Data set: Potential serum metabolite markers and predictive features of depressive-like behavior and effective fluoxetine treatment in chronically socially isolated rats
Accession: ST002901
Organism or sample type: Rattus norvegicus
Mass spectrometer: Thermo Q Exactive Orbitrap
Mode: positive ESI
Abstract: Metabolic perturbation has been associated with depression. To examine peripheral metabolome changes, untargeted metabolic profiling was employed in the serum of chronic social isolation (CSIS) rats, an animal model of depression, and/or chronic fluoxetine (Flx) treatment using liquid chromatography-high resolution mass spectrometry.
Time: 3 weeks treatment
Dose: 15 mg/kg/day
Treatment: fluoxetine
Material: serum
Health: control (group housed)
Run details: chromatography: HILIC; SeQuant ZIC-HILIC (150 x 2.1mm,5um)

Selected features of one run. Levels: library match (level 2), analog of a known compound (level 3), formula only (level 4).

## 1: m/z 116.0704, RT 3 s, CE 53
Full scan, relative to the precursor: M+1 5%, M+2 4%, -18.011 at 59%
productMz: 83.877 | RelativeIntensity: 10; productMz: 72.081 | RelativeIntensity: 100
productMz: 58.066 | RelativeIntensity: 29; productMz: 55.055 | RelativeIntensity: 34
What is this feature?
The ion is C5H10NO2+. Confidence 1.00.
Peak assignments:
55.055: C4H7+ (CH3NO2 lost)
58.066: C3H8N+ (C2H2O2 lost)
72.081: C4H10N+ (CO2 lost)

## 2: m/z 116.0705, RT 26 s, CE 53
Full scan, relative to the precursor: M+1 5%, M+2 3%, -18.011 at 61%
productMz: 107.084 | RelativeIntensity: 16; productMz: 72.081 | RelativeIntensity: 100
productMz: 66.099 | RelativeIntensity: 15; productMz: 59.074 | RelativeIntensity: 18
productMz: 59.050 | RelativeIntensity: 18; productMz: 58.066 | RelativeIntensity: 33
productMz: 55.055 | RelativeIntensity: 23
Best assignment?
The ion is C5H10NO2+. Confidence 1.00.
Peak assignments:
55.055: C4H7+ (CH3NO2 lost)
58.066: C3H8N+ (C2H2O2 lost)
59.050: C3H7O+ (C2H3NO lost)
72.081: C4H10N+ (CO2 lost)

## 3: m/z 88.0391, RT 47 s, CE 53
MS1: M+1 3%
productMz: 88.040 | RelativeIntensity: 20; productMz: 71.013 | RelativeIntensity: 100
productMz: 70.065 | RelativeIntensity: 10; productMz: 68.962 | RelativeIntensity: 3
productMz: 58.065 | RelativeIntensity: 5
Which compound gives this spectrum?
The ion is C3H6NO2+. Confidence 1.00.
Peak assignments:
71.013: C3H3O2+ (NH3 lost)
88.040: precursor

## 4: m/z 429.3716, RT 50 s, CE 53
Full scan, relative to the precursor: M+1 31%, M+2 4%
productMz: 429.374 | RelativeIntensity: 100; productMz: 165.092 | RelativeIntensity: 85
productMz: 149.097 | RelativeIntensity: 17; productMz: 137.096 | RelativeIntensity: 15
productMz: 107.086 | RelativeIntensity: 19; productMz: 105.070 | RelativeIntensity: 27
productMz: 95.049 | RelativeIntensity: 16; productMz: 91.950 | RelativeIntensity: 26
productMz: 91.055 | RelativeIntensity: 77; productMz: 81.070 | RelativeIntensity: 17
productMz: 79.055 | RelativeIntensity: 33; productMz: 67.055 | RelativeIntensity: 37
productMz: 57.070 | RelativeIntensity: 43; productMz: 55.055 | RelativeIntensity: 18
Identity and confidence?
The ion is C29H49O2+. Confidence 0.97.
Peak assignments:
55.055: C4H7+
57.070: C4H9+
67.055: C5H7+
79.055: C6H7+
81.070: C6H9+
91.055: C7H7+
95.049: C6H7O+
105.070: C8H9+
107.086: C8H11+
137.096: C9H13O+
149.097: C10H13O+
165.092: C10H13O2+
429.374: precursor

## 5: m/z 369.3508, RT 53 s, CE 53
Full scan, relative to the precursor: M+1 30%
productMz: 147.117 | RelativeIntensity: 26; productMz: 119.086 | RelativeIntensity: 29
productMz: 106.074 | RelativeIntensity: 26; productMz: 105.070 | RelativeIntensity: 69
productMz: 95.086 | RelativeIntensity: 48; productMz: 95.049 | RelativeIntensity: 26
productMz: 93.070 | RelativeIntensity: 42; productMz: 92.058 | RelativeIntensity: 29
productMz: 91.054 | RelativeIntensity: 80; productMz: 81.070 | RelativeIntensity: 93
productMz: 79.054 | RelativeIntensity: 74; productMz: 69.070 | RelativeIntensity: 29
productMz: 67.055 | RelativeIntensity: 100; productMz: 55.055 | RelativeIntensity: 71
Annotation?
The ion is C27H45+. Confidence 0.98.
Peak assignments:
55.055: C4H7+
67.055: C5H7+
69.070: C5H9+
79.054: C6H7+
81.070: C6H9+
91.054: C7H7+
93.070: C7H9+
95.086: C7H11+
105.070: C8H9+
119.086: C9H11+
147.117: C11H15+

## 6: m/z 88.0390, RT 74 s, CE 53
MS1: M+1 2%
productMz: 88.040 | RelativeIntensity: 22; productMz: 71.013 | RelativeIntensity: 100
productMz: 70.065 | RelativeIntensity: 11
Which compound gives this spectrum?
The ion is C3H6NO2+. Confidence 1.00.
Peak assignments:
71.013: C3H3O2+ (NH3 lost)
88.040: precursor

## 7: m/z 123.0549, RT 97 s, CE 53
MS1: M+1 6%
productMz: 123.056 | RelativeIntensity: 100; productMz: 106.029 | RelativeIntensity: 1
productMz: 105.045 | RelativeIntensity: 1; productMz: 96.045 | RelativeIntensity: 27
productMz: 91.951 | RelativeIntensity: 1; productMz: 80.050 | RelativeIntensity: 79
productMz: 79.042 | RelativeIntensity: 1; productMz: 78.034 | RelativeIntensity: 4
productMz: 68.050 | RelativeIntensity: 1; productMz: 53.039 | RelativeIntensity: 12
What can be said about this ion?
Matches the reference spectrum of Nicotinamide. Formula C6H6N2O, ion [M+H]+, structure NC(=O)c1cccnc1.
Peak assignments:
53.039: C4H5+ (C2H2N2O lost)
68.050: C4H6N+ (C2HNO lost)
78.034: C5H4N+ (CH3NO lost)
80.050: C5H6N+ (HNCO lost)
96.045: C5H6NO+ (HCN lost)
105.045: C6H5N2+ (H2O lost)
106.029: C6H4NO+ (NH3 lost)
123.056: precursor

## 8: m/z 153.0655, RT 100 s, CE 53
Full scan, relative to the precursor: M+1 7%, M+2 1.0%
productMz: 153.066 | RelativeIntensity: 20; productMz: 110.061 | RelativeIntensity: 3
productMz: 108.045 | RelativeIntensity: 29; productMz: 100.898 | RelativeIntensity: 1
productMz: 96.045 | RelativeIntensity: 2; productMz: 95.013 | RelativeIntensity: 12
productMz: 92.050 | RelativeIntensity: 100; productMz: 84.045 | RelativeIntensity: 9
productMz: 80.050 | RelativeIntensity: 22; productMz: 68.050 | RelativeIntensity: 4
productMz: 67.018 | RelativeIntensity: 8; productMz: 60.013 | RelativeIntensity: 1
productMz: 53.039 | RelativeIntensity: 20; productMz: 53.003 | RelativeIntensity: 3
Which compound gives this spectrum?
Level 2: C7H8N2O2 | [M+H]+ | Cn1ccc(=O)c(C(=N)O)c1.
Peak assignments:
53.003: C3HO+
53.039: C4H5+
67.018: C4H3O+ (C3H6N2O lost)
68.050: C4H6N+ (C3H3NO2 lost)
80.050: C5H6N+ (C2H3NO2 lost)
84.045: C4H6NO+ (C3H3NO lost)
92.050: C6H6N+ (CH3NO2 lost)
95.013: C5H3O2+ (C2H6N2 lost)
108.045: C6H6NO+ (CH3NO lost)
153.066: precursor

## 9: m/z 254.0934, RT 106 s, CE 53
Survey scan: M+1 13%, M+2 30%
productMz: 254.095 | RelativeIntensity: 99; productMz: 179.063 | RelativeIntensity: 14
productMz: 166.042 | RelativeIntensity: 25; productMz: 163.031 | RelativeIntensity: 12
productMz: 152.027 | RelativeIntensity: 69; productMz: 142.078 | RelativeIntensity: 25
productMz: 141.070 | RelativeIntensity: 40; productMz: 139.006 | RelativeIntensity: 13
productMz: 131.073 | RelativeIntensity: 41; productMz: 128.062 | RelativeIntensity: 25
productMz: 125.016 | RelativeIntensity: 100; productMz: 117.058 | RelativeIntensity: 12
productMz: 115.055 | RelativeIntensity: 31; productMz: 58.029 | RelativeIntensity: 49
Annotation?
Likely formula C13H16ClNO2 ([M+H]+, ion C13H17ClNO2+). Confidence 0.94.
Peak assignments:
58.029: C2H4NO+
115.055: C9H7+
117.058: C8H7N+•
125.016: C7H6Cl+
128.062: C10H8+•
131.073: C9H9N+•
141.070: C11H9+
142.078: C11H10+•
152.027: C8H7ClN+
163.031: C10H8Cl+ (C3H9NO2 lost)
166.042: C9H9ClN+ (C4H8O2 lost)
179.063: C11H12Cl+ (C2H5NO2 lost)
254.095: precursor
Chance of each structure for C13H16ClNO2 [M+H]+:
Cyclohexanone, 2-(2-chlorophenyl)-6-hydroxy-2-(methylamino), CNC1(c2ccccc2Cl)CCCC(O)C1=O, p=0.12
none of these, p=0.88

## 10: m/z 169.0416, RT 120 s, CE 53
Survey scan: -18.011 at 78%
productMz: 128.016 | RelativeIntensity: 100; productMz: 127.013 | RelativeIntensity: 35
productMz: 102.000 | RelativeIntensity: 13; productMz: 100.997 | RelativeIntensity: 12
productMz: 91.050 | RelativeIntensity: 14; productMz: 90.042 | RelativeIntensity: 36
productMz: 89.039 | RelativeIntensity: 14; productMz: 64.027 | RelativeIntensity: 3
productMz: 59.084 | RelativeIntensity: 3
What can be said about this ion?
No annotation.

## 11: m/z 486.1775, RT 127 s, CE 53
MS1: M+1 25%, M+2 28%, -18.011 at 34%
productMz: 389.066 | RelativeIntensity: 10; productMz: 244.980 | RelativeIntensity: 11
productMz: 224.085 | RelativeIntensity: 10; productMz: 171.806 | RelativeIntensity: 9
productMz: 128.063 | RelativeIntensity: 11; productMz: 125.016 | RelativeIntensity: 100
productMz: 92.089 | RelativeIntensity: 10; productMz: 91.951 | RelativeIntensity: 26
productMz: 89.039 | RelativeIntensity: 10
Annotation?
No annotation.

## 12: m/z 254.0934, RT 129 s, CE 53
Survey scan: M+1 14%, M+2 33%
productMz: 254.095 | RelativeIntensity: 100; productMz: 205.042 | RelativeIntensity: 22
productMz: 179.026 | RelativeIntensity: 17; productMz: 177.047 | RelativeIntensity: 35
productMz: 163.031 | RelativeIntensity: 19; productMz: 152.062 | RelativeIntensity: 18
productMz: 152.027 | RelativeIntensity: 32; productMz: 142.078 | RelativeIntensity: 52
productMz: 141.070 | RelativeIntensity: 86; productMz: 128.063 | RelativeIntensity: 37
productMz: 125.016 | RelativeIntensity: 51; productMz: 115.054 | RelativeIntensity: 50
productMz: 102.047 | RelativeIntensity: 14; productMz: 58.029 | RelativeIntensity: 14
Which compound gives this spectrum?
Likely formula C13H16ClNO2 ([M+H]+, ion C13H17ClNO2+). Confidence 0.76.
Peak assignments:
58.029: C2H4NO+
102.047: C8H6+•
115.054: C9H7+
125.016: C7H6Cl+
128.063: C10H8+•
141.070: C11H9+
142.078: C11H10+•
152.027: C8H7ClN+
152.062: C12H8+•
163.031: C10H8Cl+ (C3H9NO2 lost)
177.047: C11H10Cl+ (C2H7NO2 lost)
179.026: C10H8ClO+ (C3H9NO lost)
205.042: C12H10ClO+ (CH7NO lost)
254.095: precursor
Chance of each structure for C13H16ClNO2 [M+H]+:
4-Hydroxyketamine, CNC1(c2ccccc2Cl)CC(O)CCC1=O, p=0.13
Cyclohexanone, 2-(2-chlorophenyl)-6-hydroxy-2-(methylamino), CNC1(c2ccccc2Cl)CCCC(O)C1=O, p=0.12
CNC1(c2ccccc2Cl)CCC(O)CC1=O, p=0.09
none of these, p=0.66

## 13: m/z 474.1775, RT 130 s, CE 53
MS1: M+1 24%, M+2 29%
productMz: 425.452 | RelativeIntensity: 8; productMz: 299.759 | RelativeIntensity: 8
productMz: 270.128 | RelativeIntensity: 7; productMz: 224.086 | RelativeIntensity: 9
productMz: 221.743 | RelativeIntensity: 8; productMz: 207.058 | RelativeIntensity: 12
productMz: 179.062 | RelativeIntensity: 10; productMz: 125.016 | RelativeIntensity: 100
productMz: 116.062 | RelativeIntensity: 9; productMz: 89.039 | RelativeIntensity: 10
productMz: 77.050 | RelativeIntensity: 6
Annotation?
No annotation.

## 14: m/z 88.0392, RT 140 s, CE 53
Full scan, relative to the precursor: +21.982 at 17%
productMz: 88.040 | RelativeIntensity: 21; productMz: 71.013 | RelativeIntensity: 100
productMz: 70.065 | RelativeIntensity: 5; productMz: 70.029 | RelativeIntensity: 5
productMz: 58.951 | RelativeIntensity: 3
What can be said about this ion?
The ion is C3H6NO2+. Confidence 1.00.
Peak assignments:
70.029: C3H4NO+ (H2O lost)
71.013: C3H3O2+ (NH3 lost)
88.040: precursor

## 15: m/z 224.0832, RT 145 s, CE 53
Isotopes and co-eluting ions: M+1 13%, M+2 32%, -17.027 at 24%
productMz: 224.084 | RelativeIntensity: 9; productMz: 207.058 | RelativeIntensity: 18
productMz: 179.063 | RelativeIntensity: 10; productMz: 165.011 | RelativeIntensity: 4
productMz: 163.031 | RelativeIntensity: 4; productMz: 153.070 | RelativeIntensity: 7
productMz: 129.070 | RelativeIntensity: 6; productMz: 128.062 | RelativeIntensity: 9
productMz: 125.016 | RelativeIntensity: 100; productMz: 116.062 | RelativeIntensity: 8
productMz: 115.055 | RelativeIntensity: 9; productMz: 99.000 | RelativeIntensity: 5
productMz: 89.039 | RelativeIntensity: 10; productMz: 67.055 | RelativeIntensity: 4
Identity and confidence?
Level 3: C12H14ClNO | [M+H]+ | Norketamine or isomer | NC1(c2ccccc2Cl)CCCCC1=O.
Peak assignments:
67.055: C5H7+
115.055: C9H7+
125.016: C7H6Cl+ (C5H9NO lost)
129.070: C10H9+ (C2H6ClNO lost)
163.031: C10H8Cl+ (C2H7NO lost)
165.011: C9H6ClO+ (C3H9N lost)
179.063: C11H12Cl+ (CH3NO lost)
207.058: C12H12ClO+ (NH3 lost)
224.084: precursor

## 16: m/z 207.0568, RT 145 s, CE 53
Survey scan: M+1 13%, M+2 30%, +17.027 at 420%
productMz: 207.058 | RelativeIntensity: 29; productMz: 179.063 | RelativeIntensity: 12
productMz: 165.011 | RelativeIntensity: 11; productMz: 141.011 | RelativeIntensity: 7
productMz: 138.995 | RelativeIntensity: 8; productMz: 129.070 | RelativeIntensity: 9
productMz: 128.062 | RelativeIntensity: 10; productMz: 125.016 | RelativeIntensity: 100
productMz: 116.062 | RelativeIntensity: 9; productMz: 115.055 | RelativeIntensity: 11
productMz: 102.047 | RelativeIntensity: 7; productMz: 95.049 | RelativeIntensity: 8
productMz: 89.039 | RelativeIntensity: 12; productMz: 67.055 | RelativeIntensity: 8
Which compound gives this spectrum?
The ion is C12H12ClO+. Confidence 0.99.
Peak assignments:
67.055: C5H7+
89.039: C7H5+
95.049: C6H7O+
115.055: C9H7+ (C3H5ClO lost)
125.016: C7H6Cl+ (C5H6O lost)
128.062: C10H8+•
129.070: C10H9+ (C2H3ClO lost)
138.995: C7H4ClO+ (C5H8 lost)
141.011: C7H6ClO+ (C5H6 lost)
165.011: C9H6ClO+ (C3H6 lost)
179.063: C11H12Cl+ (CO lost)
207.058: precursor

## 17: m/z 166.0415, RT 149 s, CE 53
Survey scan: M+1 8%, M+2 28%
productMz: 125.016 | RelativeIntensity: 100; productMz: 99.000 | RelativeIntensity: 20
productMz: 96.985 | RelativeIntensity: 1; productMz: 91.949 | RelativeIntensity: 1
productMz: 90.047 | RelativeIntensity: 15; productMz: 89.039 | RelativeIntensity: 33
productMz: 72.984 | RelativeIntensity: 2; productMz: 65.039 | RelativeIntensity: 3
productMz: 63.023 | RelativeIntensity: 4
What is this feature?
The ion is C9H9ClN+. Confidence 0.99.
Peak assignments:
63.023: C5H3+
89.039: C7H5+ (C2H4ClN lost)
90.047: C7H6+•
99.000: C5H4Cl+ (C4H5N lost)
125.016: C7H6Cl+ (C2H3N lost)

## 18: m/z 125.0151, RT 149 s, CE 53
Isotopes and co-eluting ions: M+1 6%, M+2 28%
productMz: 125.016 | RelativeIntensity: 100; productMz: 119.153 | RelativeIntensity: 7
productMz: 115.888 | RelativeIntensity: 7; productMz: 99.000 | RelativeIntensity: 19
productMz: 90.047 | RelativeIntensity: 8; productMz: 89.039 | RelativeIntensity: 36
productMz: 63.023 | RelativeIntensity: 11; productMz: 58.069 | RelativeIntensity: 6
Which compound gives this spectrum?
The ion is C7H6Cl+. Confidence 0.99.
Peak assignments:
63.023: C5H3+ (C2H3Cl lost)
89.039: C7H5+ (HCl lost)
90.047: C7H6+•
99.000: C5H4Cl+ (C2H2 lost)
125.016: precursor

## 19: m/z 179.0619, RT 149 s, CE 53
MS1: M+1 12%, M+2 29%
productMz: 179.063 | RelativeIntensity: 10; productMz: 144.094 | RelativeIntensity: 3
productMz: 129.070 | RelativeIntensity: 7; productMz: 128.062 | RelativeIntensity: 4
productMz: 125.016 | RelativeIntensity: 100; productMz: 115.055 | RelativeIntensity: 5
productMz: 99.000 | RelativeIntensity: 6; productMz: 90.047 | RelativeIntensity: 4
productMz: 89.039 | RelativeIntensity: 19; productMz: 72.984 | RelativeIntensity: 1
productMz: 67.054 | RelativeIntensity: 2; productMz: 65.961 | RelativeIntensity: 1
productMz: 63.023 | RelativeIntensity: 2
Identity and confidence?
The ion is C11H12Cl+. May be an in-source fragment. Confidence 0.99.
Peak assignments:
89.039: C7H5+ (C4H7Cl lost)
99.000: C5H4Cl+ (C6H8 lost)
115.055: C9H7+ (C2H5Cl lost)
125.016: C7H6Cl+ (C4H6 lost)
129.070: C10H9+ (CH3Cl lost)
179.063: precursor

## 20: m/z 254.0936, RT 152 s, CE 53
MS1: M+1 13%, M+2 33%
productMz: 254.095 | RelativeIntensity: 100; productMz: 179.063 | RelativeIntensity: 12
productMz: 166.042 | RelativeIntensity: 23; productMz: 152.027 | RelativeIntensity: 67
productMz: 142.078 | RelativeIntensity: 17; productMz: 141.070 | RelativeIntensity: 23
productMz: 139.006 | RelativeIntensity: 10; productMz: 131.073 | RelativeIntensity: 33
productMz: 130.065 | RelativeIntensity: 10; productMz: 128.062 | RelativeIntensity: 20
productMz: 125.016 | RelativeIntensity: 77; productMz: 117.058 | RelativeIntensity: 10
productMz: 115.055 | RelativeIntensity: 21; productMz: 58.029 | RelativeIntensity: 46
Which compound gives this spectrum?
Likely formula C13H16ClNO2 ([M+H]+, ion C13H17ClNO2+). Confidence 0.94.
Peak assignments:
58.029: C2H4NO+
115.055: C9H7+
117.058: C8H7N+•
125.016: C7H6Cl+
128.062: C10H8+•
130.065: C9H8N+
131.073: C9H9N+•
141.070: C11H9+
142.078: C11H10+•
152.027: C8H7ClN+
166.042: C9H9ClN+ (C4H8O2 lost)
179.063: C11H12Cl+ (C2H5NO2 lost)
254.095: precursor
Chance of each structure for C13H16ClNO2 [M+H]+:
Cyclohexanone, 2-(2-chlorophenyl)-6-hydroxy-2-(methylamino), CNC1(c2ccccc2Cl)CCCC(O)C1=O, p=0.10
none of these, p=0.90

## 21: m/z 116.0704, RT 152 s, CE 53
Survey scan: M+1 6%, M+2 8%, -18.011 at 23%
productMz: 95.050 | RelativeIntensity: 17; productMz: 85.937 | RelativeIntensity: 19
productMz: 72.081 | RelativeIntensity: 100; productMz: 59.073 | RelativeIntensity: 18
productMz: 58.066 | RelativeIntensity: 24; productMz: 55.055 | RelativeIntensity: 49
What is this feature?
The ion is C5H10NO2+. Confidence 1.00.
Peak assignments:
55.055: C4H7+ (CH3NO2 lost)
58.066: C3H8N+ (C2H2O2 lost)
72.081: C4H10N+ (CO2 lost)

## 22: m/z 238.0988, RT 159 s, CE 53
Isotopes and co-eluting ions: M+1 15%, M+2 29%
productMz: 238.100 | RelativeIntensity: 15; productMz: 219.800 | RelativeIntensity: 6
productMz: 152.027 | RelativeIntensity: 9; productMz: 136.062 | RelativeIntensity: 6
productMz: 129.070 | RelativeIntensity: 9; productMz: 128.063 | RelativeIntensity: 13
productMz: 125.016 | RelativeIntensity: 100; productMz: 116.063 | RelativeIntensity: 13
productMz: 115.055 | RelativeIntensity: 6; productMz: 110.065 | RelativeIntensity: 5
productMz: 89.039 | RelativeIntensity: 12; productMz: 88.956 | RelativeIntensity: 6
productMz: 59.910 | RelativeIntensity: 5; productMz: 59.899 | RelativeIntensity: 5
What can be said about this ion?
The ion is C13H17ClNO+. Confidence 0.99.
Peak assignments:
89.039: C7H5+
115.055: C9H7+
116.063: C9H8+•
125.016: C7H6Cl+
128.063: C10H8+•
129.070: C10H9+
152.027: C8H7ClN+ (C5H10O lost)
238.100: precursor

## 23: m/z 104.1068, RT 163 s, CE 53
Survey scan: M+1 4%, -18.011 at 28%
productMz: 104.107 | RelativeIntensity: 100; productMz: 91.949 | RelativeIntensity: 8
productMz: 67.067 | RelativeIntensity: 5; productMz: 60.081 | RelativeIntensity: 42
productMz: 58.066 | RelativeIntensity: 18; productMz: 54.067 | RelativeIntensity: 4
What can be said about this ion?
The ion is C5H14NO+. Likely class: Organonitrogen compounds. Confidence 1.00.
Peak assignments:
58.066: C3H8N+ (C2H6O lost)
60.081: C3H10N+ (C2H4O lost)
104.107: precursor

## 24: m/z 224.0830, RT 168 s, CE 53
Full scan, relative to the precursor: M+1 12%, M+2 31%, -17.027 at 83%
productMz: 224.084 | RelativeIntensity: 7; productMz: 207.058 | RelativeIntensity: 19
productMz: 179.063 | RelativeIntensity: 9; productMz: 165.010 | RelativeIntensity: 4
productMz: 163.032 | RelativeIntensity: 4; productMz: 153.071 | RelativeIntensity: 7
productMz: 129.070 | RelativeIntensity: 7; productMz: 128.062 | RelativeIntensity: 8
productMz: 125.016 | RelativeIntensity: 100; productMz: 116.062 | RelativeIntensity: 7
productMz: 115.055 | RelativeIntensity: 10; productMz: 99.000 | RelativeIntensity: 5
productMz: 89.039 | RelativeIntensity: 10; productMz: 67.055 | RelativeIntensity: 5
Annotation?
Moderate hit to Norketamine, NC1(c2ccccc2Cl)CCCCC1=O; C12H14ClNO as [M+H]+. The formula is firmer than the structure.
Peak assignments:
67.055: C5H7+
115.055: C9H7+
125.016: C7H6Cl+ (C5H9NO lost)
129.070: C10H9+ (C2H6ClNO lost)
163.032: C10H8Cl+ (C2H7NO lost)
165.010: C9H6ClO+ (C3H9N lost)
179.063: C11H12Cl+ (CH3NO lost)
207.058: C12H12ClO+ (NH3 lost)
224.084: precursor

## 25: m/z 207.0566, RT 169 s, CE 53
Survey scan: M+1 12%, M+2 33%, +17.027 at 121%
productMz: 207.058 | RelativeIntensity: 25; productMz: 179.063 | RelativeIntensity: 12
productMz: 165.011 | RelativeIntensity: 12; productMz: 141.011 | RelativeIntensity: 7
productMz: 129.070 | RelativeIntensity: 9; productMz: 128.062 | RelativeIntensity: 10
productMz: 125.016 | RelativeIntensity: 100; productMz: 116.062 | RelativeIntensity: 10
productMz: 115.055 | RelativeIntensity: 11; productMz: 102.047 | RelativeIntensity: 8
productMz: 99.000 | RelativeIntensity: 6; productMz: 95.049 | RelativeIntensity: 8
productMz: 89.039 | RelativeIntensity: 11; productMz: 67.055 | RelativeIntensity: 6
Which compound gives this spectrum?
The ion is C12H12ClO+. Confidence 0.99.
Peak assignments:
67.055: C5H7+
89.039: C7H5+
95.049: C6H7O+
99.000: C5H4Cl+
115.055: C9H7+ (C3H5ClO lost)
116.062: C9H8+•
125.016: C7H6Cl+ (C5H6O lost)
128.062: C10H8+•
129.070: C10H9+ (C2H3ClO lost)
141.011: C7H6ClO+ (C5H6 lost)
165.011: C9H6ClO+ (C3H6 lost)
179.063: C11H12Cl+ (CO lost)
207.058: precursor
Chance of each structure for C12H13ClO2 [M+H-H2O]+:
2-(2-chlorophenyl)-2-hydroxycyclohexan-1-one, O=C1CCCCC1(O)c1ccccc1Cl, p=0.15
none of these, p=0.85

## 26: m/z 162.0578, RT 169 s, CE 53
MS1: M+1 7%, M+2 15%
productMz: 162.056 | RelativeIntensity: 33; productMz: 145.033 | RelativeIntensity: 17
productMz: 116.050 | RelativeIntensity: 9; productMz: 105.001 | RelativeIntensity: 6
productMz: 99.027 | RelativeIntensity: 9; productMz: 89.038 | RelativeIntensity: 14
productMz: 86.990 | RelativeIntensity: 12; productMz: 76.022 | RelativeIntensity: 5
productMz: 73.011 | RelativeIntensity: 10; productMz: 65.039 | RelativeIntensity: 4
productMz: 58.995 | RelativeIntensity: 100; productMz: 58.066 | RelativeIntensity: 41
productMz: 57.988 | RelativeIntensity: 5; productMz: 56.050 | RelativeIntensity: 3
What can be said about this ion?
Likely formula C6H11NO2S ([M+H]+, ion C6H12NO2S+). Likely class: Carboxylic acids and derivatives. Confidence 0.98.
Peak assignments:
58.066: C3H8N+
58.995: C2H3S+
65.039: C5H5+ (CH7NO2S lost)
73.011: C3H5S+ (C3H7NO2 lost)
76.022: C2H6NS+ (C4H6O2 lost)
86.990: C3H3OS+ (C3H9NO lost)
99.027: C5H7S+ (CH5NO2 lost)
105.001: C3H5O2S+ (C3H7N lost)
145.033: C6H9O2S+ (NH3 lost)
Chance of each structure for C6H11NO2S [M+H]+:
CC1(C)NC(C(=O)O)CS1, p=0.29
2-ethyl-1,3-thiazolidine-4-carboxylic acid, CCC1NC(C(=O)O)CS1, p=0.24
6-methylthiomorpholine-3-carboxylic acid, CC1CNC(C(=O)O)CS1, p=0.04
none of these, p=0.43

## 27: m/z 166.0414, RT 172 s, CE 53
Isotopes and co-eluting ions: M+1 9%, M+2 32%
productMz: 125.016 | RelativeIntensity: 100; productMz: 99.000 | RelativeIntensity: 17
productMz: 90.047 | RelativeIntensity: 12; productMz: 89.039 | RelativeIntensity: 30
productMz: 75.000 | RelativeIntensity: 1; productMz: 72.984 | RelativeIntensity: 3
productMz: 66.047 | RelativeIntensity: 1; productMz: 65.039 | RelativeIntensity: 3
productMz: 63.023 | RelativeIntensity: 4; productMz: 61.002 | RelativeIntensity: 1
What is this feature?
The ion is C9H9ClN+. Likely class: Benzene and substituted derivatives. Confidence 0.99.
Peak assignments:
63.023: C5H3+
89.039: C7H5+ (C2H4ClN lost)
90.047: C7H6+•
99.000: C5H4Cl+ (C4H5N lost)
125.016: C7H6Cl+ (C2H3N lost)

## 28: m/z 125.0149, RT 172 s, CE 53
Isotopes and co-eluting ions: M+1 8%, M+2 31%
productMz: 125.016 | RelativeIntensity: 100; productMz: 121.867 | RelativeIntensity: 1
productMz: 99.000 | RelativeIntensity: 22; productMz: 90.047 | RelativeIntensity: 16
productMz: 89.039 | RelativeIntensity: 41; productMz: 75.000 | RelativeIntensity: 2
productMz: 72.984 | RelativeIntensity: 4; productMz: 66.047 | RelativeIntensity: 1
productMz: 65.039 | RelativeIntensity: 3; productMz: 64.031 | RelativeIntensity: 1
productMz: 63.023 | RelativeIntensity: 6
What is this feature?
The ion is C7H6Cl+. Confidence 0.99.
Peak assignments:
63.023: C5H3+ (C2H3Cl lost)
65.039: C5H5+ (C2HCl lost)
72.984: C3H2Cl+ (C4H4 lost)
89.039: C7H5+ (HCl lost)
90.047: C7H6+•
99.000: C5H4Cl+ (C2H2 lost)
125.016: precursor

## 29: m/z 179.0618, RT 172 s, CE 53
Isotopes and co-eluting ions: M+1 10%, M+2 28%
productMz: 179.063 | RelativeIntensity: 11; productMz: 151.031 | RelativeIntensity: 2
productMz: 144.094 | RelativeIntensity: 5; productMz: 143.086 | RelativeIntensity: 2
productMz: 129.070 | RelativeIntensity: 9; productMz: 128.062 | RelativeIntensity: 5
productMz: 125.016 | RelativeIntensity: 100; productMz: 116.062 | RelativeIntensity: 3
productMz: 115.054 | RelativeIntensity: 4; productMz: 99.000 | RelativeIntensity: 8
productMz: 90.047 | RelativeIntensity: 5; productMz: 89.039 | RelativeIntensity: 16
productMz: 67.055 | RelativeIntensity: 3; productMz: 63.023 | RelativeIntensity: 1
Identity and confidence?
The ion is C11H12Cl+. Likely class: Benzene and substituted derivatives. May be an in-source fragment. Confidence 0.99.
Peak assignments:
89.039: C7H5+ (C4H7Cl lost)
99.000: C5H4Cl+ (C6H8 lost)
115.054: C9H7+ (C2H5Cl lost)
125.016: C7H6Cl+ (C4H6 lost)
129.070: C10H9+ (CH3Cl lost)
179.063: precursor

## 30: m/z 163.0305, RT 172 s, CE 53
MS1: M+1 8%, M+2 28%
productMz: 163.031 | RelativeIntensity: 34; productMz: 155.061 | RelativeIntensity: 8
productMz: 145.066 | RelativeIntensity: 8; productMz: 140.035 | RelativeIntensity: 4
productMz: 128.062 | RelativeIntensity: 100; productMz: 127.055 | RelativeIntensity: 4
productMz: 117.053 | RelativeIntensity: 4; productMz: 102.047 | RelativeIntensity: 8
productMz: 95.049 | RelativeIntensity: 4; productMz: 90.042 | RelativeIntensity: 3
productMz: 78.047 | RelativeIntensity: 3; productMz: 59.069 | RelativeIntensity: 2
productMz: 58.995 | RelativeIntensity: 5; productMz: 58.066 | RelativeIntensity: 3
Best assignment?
The ion is C10H8Cl+. May be an in-source fragment. Confidence 0.99.
Peak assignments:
127.055: C10H7+ (HCl lost)
128.062: C10H8+•
163.031: precursor
